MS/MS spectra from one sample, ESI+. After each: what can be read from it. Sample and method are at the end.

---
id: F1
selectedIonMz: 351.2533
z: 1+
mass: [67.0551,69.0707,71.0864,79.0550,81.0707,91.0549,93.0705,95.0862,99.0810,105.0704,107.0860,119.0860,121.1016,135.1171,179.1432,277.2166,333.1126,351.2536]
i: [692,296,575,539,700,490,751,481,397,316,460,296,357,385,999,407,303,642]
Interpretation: Composition C21H35O4+; not identified further. Confidence 1.00. CE 27.5.
Peak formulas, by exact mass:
67.0551 C5H7+
69.0707 C5H9+
71.0864 C5H11+
79.0550 C6H7+
81.0707 C6H9+
91.0549 C7H7+
93.0705 C7H9+
95.0862 C7H11+
99.0810 C6H11O+
105.0704 C8H9+
107.0860 C8H11+
119.0860 C9H11+
121.1016 C9H13+
135.1171 C10H15+
179.1432 C12H19O+
277.2166 C18H29O2+ (C3H6O2 lost)
351.2536 precursor

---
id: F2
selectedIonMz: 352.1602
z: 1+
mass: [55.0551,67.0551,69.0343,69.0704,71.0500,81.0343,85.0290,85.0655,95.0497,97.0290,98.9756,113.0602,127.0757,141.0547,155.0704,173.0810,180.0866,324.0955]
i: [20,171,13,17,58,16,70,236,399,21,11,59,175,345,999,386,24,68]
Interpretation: Likely formula C14H22O9 ([M+NH4]+, ion C14H26NO9+). Confidence 0.98. CE 27.5.
Peak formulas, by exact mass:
67.0551 C5H7+
71.0500 C4H7O+
85.0290 C4H5O2+
85.0655 C5H9O+
95.0497 C6H7O+
113.0602 C6H9O2+
127.0757 C7H11O2+
141.0547 C7H9O3+
155.0704 C8H11O3+
173.0810 C8H13O4+

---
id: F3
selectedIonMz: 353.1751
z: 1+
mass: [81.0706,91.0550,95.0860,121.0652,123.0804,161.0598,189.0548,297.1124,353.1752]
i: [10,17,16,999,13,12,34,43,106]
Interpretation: Composition C22H25O4+; not identified further. Confidence 0.98. CE 27.5.
Peak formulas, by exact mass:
121.0652 C8H9O+
297.1124 C18H17O4+ (C4H8 lost)
353.1752 precursor

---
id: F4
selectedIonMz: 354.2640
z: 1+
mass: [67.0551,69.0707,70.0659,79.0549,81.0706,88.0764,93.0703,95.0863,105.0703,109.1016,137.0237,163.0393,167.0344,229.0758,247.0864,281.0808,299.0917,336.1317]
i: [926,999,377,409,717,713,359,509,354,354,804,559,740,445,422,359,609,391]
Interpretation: Composition C20H36NO4+; not identified further. Confidence 0.94. CE 27.5.
Peak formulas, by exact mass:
67.0551 C5H7+
69.0707 C5H9+
79.0549 C6H7+
81.0706 C6H9+
93.0703 C7H9+
95.0863 C7H11+
105.0703 C8H9+
109.1016 C8H13+
137.0237 C7H5O3+
163.0393 C9H7O3+
167.0344 C8H7O4+

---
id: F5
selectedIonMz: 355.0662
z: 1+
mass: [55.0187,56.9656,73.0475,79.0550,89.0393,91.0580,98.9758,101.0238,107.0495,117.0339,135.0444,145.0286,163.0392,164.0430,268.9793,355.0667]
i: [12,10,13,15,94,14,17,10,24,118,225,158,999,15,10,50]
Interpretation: Likely formula C15H14O10 ([M+H]+, ion C15H15O10+). Confidence 0.72. CE 27.5.
Possible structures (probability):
O=C(C=Cc1ccc(O)c(O)c1)OC1C(O)C(=O)OC1C(O)C(=O)O as [M+H]+: 8%
2-O-caffeoylglucaric acid, O=C(C=Cc1ccc(O)c(O)c1)OC(C(=O)O)C(O)C(O)C(O)C(=O)O as [M+H-H2O]+: 6%
2-caffeoylisocitric acid, O=C(O)CC(C(=O)O)C(OC(=O)C=Cc1ccc(O)c(O)c1)C(=O)O as [M+H]+: 5%
O=C(O)CC(CC(=O)O)(OC(=O)C=Cc1ccc(O)c(O)c1)C(=O)O as [M+H]+: 4%
something else: 77%
Peak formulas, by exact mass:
89.0393 C7H5+
117.0339 C8H5O+
135.0444 C8H7O2+
145.0286 C9H5O2+
163.0392 C9H7O3+
355.0667 precursor

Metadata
Source given for the study: Rhynchosia volubilis
MS platform: Q Exactive
Project: Reference metabolome of Rhynchosia volubilis, several tissues, redundant spectra removed
